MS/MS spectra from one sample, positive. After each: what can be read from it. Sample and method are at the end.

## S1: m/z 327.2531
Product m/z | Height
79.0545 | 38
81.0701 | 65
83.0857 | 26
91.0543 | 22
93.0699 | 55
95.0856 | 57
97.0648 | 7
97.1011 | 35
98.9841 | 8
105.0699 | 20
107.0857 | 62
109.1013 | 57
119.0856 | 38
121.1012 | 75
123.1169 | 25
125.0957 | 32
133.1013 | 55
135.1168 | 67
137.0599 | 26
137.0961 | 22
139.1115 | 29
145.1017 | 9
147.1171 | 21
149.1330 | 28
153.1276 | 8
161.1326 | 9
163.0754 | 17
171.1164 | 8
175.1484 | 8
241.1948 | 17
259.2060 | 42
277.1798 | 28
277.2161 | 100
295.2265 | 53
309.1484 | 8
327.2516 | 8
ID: Level 3: related to the [M+H]+ ion of methyl (2E,6E,10R)-10,11-dihydroxy-3,7,11-trimethyldodeca-2,6-dienoate, COC(=O)C=C(C)CCC=C(C)CCC(O)C(C)(C)O, with +C3H6 (+42.0470 Da). Formula C19H34O4, [M+H]+. Treat the relationship as a lead only. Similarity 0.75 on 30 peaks. Eluted at 302 s.
Peak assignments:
  327.2516: C19H35O4+ (precursor)
  295.2265: C18H31O3+
  277.2161: C18H29O2+
  259.2060: C18H27O+
  241.1948: C18H25+
  175.1484: C13H19+
  161.1326: C12H17+
  153.1276: C10H17O+
  149.1330: C11H17+
  147.1171: C11H15+
  145.1017: C11H13+
  137.0961: C9H13O+
  135.1168: C10H15+
  133.1013: C10H13+
  125.0957: C8H13O+
  123.1169: C9H15+
  119.0856: C9H11+
  109.1013: C8H13+
  107.0857: C8H11+
  105.0699: C8H9+
  97.1011: C7H13+
  95.0856: C7H11+
  93.0699: C7H9+
  91.0543: C7H7+
  83.0857: C6H11+
  81.0701: C6H9+
  79.0545: C6H7+

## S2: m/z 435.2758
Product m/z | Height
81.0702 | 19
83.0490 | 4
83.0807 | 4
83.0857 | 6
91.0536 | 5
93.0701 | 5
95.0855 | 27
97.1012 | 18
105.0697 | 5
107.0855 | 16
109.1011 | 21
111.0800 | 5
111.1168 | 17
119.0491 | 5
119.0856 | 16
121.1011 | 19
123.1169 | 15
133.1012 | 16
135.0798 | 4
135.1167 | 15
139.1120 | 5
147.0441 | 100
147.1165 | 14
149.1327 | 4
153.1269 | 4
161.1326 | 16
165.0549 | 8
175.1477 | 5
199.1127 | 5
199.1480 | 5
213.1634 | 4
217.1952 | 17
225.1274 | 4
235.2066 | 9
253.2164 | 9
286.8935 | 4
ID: Ion C25H39O6+, likely [M+H]+ of C25H38O6; structure open. Eluted at 296 s.
Peak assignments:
  253.2164: C16H29O2+
  235.2066: C16H27O+
  225.1274: C16H17O+
  217.1952: C16H25+
  213.1634: C16H21+
  199.1480: C15H19+
  199.1127: C14H15O+
  175.1477: C13H19+
  165.0549: C9H9O3+
  161.1326: C12H17+
  149.1327: C11H17+
  147.1165: C11H15+
  147.0441: C9H7O2+
  139.1120: C9H15O+
  135.1167: C10H15+
  135.0798: C9H11O+
  133.1012: C10H13+
  123.1169: C9H15+
  119.0856: C9H11+
  119.0491: C8H7O+
  111.1168: C8H15+
  111.0800: C7H11O+
  109.1011: C8H13+
  107.0855: C8H11+
  105.0697: C8H9+
  97.1012: C7H13+
  95.0855: C7H11+
  93.0701: C7H9+
  91.0536: C7H7+
  83.0857: C6H11+
  83.0490: C5H7O+
  81.0702: C6H9+

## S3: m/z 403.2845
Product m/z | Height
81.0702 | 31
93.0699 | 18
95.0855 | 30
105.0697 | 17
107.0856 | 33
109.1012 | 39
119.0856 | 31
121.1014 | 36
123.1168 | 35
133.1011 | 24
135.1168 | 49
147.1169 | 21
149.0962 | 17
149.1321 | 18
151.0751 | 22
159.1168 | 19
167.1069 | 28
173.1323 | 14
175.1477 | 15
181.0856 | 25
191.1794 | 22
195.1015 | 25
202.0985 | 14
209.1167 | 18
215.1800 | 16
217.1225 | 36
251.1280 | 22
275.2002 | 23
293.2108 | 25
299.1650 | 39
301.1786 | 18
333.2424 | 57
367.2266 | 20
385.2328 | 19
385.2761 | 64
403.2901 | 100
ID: No annotation. Eluted at 304 s.

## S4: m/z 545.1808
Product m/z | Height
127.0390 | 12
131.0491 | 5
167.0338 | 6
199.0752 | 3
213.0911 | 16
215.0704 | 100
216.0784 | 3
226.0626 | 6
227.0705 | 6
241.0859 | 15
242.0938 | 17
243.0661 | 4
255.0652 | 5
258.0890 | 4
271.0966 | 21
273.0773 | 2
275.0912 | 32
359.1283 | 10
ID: Ion C31H29O9+, likely [M+H]+ of C31H28O9; structure open. Eluted at 306 s.
Peak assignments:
  359.1283: C23H19O4+
  275.0912: C15H15O5+
  271.0966: C16H15O4+
  255.0652: C15H11O4+
  242.0938: C15H14O3+•
  241.0859: C15H13O3+
  227.0705: C14H11O3+
  215.0704: C13H11O3+
  213.0911: C14H13O2+
  167.0338: C8H7O4+
  131.0491: C9H7O+
  127.0390: C6H7O3+

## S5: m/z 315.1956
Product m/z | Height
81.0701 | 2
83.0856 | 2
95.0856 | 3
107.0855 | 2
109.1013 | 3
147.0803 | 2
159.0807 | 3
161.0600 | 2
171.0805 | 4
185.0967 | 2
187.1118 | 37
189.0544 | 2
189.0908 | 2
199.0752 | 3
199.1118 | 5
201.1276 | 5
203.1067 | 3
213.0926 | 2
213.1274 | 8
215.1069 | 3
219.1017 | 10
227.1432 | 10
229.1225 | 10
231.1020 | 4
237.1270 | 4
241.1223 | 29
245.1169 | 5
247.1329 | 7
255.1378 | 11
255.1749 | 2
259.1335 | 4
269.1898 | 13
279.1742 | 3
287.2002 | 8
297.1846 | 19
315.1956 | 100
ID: Ion formula C20H27O3+; adduct and structure open. Eluted at 307 s.
Peak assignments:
  315.1956: C20H27O3+ (precursor)
  297.1846: C20H25O2+
  287.2002: C19H27O2+
  279.1742: C20H23O+
  269.1898: C19H25O+
  259.1335: C16H19O3+
  255.1749: C18H23O+
  255.1378: C17H19O2+
  247.1329: C15H19O3+
  245.1169: C15H17O3+
  241.1223: C16H17O2+
  237.1270: C17H17O+
  231.1020: C14H15O3+
  229.1225: C15H17O2+
  227.1432: C16H19O+
  219.1017: C13H15O3+
  215.1069: C14H15O2+
  213.1274: C15H17O+
  203.1067: C13H15O2+
  201.1276: C14H17O+
  199.1118: C14H15O+
  199.0752: C13H11O2+
  189.0908: C12H13O2+
  189.0544: C11H9O3+
  187.1118: C13H15O+
  185.0967: C13H13O+
  171.0805: C12H11O+
  161.0600: C10H9O2+
  159.0807: C11H11O+
  147.0803: C10H11O+
  109.1013: C8H13+
  107.0855: C8H11+
  95.0856: C7H11+
  83.0856: C6H11+
  81.0701: C6H9+

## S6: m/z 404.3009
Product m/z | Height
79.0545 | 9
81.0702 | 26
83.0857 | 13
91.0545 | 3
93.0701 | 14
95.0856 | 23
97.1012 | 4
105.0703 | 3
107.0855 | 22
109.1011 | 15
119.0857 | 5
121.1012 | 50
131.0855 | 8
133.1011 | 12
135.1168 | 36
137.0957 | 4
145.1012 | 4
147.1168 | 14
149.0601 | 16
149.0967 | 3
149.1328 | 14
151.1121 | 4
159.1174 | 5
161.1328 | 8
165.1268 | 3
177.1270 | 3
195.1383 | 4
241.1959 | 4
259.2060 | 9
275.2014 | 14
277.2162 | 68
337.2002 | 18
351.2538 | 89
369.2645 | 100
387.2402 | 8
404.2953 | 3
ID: Ion C21H42NO6+, likely [M+NH4]+ of C21H38O6; structure open. Eluted at 299 s.
Peak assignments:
  369.2645: C21H37O5+
  351.2538: C21H35O4+
  277.2162: C18H29O2+
  275.2014: C18H27O2+
  259.2060: C18H27O+
  195.1383: C12H19O2+
  161.1328: C12H17+
  159.1174: C12H15+
  151.1121: C10H15O+
  149.1328: C11H17+
  149.0601: C9H9O2+
  147.1168: C11H15+
  145.1012: C11H13+
  135.1168: C10H15+
  133.1011: C10H13+
  131.0855: C10H11+
  119.0857: C9H11+
  109.1011: C8H13+
  107.0855: C8H11+
  95.0856: C7H11+
  93.0701: C7H9+
  83.0857: C6H11+
  81.0702: C6H9+
  79.0545: C6H7+

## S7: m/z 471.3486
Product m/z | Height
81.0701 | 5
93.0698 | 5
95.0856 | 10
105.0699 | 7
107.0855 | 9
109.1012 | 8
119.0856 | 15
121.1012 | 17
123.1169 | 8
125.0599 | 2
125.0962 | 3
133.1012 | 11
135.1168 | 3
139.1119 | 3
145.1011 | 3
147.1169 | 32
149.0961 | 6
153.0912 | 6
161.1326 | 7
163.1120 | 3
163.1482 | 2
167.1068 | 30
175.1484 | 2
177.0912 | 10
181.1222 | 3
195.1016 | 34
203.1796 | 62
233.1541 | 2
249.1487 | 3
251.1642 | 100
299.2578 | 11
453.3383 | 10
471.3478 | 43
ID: Ion formula C30H47O4+; adduct and structure open. Eluted at 297 s.
Peak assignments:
  471.3478: C30H47O4+ (precursor)
  453.3383: C30H45O3+
  299.2578: C18H35O3+
  251.1642: C15H23O3+
  203.1796: C15H23+
  195.1016: C11H15O3+
  177.0912: C11H13O2+
  167.1068: C10H15O2+
  161.1326: C12H17+
  153.0912: C9H13O2+
  149.0961: C10H13O+
  147.1169: C11H15+
  133.1012: C10H13+
  123.1169: C9H15+
  119.0856: C9H11+
  109.1012: C8H13+
  107.0855: C8H11+
  105.0699: C8H9+
  95.0856: C7H11+
  93.0698: C7H9+
  81.0701: C6H9+

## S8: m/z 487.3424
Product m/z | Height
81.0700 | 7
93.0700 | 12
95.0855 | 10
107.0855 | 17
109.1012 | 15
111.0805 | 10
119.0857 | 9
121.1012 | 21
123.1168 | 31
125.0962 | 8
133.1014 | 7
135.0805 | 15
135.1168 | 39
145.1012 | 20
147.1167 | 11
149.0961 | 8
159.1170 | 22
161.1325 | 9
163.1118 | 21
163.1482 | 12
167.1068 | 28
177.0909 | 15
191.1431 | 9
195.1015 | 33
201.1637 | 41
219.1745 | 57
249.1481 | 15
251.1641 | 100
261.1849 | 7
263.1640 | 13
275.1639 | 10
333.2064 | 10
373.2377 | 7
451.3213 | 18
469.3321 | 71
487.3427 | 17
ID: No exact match. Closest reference: Asiatic Acid, CC1CCC2(C(=O)O)CCC3(C)C(=CCC4C5(C)CC(O)C(O)C(C)(CO)C5CCC43C)C2C1C ([M+H-H2O]+ 471.3469), shifted by +15.9949 (+O). Ion formula C30H47O5+. The scaffold is a hypothesis. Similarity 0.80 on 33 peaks. Eluted at 304 s.
Peak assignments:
  487.3427: C30H47O5+ (precursor)
  469.3321: C30H45O4+
  263.1640: C16H23O3+
  251.1641: C15H23O3+
  249.1481: C15H21O3+
  219.1745: C15H23O+
  201.1637: C15H21+
  195.1015: C11H15O3+
  177.0909: C11H13O2+
  167.1068: C10H15O2+
  163.1118: C11H15O+
  161.1325: C12H17+
  159.1170: C12H15+
  149.0961: C10H13O+
  147.1167: C11H15+
  145.1012: C11H13+
  135.1168: C10H15+
  135.0805: C9H11O+
  133.1014: C10H13+
  125.0962: C8H13O+
  123.1168: C9H15+
  119.0857: C9H11+
  111.0805: C7H11O+
  109.1012: C8H13+
  107.0855: C8H11+
  95.0855: C7H11+
  93.0700: C7H9+
  81.0700: C6H9+

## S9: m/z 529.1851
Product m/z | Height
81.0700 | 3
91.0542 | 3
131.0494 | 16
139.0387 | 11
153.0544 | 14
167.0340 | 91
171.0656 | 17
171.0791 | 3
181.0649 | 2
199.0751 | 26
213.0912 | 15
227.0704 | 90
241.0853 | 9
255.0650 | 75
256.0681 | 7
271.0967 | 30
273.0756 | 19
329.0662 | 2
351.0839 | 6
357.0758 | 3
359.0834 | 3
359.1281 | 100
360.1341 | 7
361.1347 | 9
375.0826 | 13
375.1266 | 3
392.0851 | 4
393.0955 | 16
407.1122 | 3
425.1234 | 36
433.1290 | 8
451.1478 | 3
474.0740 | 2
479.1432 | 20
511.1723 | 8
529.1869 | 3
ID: Ion C31H29O8+, likely [M+H]+ of C31H28O8; structure open. Eluted at 302 s.
Peak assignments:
  529.1869: C31H29O8+ (precursor)
  511.1723: C31H27O7+
  433.1290: C25H21O7+
  425.1234: C23H21O8+
  393.0955: C22H17O7+
  359.1281: C23H19O4+
  273.0756: C15H13O5+
  271.0967: C16H15O4+
  255.0650: C15H11O4+
  241.0853: C15H13O3+
  227.0704: C14H11O3+
  213.0912: C14H13O2+
  199.0751: C13H11O2+
  171.0656: C8H11O4+
  167.0340: C8H7O4+
  153.0544: C8H9O3+
  139.0387: C7H7O3+
  131.0494: C9H7O+

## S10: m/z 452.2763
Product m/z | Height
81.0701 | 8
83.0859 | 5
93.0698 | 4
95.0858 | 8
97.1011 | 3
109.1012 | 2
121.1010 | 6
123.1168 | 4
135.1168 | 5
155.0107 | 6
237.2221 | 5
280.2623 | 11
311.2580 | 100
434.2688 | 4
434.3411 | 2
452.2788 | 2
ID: Lipid: LPE 16:1 (C21H42NO7P, [M+H]+). The chain is known only by its carbons and double bonds. Eluted at 295 s.
Peak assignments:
  452.2788: C21H43NO7P+ (precursor)
  434.2688: C21H41NO6P+
  311.2580: C19H35O3+
  280.2623: C18H34NO+
  237.2221: C16H29O+
  155.0107: C3H8O5P+
  135.1168: C10H15+
  123.1168: C9H15+
  95.0858: C7H11+
  93.0698: C7H9+
  83.0859: C6H11+
  81.0701: C6H9+

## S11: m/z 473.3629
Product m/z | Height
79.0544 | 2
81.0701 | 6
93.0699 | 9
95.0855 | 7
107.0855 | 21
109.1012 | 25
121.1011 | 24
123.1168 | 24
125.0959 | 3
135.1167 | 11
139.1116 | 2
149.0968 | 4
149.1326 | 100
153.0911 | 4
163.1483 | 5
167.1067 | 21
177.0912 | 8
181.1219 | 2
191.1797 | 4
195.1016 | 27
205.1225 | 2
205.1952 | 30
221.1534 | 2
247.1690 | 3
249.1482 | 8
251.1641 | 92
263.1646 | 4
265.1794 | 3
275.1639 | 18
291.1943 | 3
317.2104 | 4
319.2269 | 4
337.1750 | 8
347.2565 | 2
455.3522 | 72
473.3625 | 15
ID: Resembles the [M+H-H2O]+ spectrum of Asiatic Acid (CC1CCC2(C(=O)O)CCC3(C)C(=CCC4C5(C)CC(O)C(O)C(C)(CO)C5CCC43C)C2C1C, m/z 471.3469); the precursor differs by +H2. Ion formula C30H49O4+. The link is tentative. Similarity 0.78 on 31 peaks. Eluted at 294 s.
Peak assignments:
  473.3625: C30H49O4+ (precursor)
  455.3522: C30H47O3+
  265.1794: C16H25O3+
  263.1646: C16H23O3+
  251.1641: C15H23O3+
  249.1482: C15H21O3+
  205.1952: C15H25+
  195.1016: C11H15O3+
  191.1797: C14H23+
  181.1219: C11H17O2+
  177.0912: C11H13O2+
  167.1067: C10H15O2+
  163.1483: C12H19+
  153.0911: C9H13O2+
  149.1326: C11H17+
  149.0968: C10H13O+
  139.1116: C9H15O+
  135.1167: C10H15+
  125.0959: C8H13O+
  123.1168: C9H15+
  109.1012: C8H13+
  107.0855: C8H11+
  95.0855: C7H11+
  93.0699: C7H9+
  81.0701: C6H9+

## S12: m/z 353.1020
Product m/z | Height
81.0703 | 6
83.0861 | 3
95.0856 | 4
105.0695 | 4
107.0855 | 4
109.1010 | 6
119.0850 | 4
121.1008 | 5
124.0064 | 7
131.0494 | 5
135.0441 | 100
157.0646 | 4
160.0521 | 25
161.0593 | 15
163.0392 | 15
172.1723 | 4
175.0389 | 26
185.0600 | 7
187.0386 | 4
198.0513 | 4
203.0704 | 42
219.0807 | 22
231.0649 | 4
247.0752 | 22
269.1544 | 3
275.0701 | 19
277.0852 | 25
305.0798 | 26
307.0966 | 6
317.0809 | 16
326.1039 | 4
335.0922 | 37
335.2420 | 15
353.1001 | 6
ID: Ion formula C20H17O6+; adduct and structure open. Eluted at 293 s.
Peak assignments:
  353.1001: C20H17O6+ (precursor)
  335.0922: C20H15O5+
  317.0809: C20H13O4+
  307.0966: C19H15O4+
  305.0798: C19H13O4+
  277.0852: C18H13O3+
  275.0701: C18H11O3+
  247.0752: C17H11O2+
  231.0649: C13H11O4+
  219.0807: C16H11O+
  203.0704: C12H11O3+
  185.0600: C12H9O2+
  175.0389: C10H7O3+
  163.0392: C9H7O3+
  161.0593: C10H9O2+
  160.0521: C10H8O2+•
  157.0646: C11H9O+
  135.0441: C8H7O2+
  131.0494: C9H7O+
  119.0850: C9H11+
  107.0855: C8H11+
  81.0703: C6H9+

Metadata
Listed for the study as a whole: Pseudomonas, Bacillus, Melon
Instrument: Q Exactive
Treatment: Pseudomonas 1606 and 3610 together
Material: soil
Data set: bacterized plants
Tags: Bacterized plants
MassIVE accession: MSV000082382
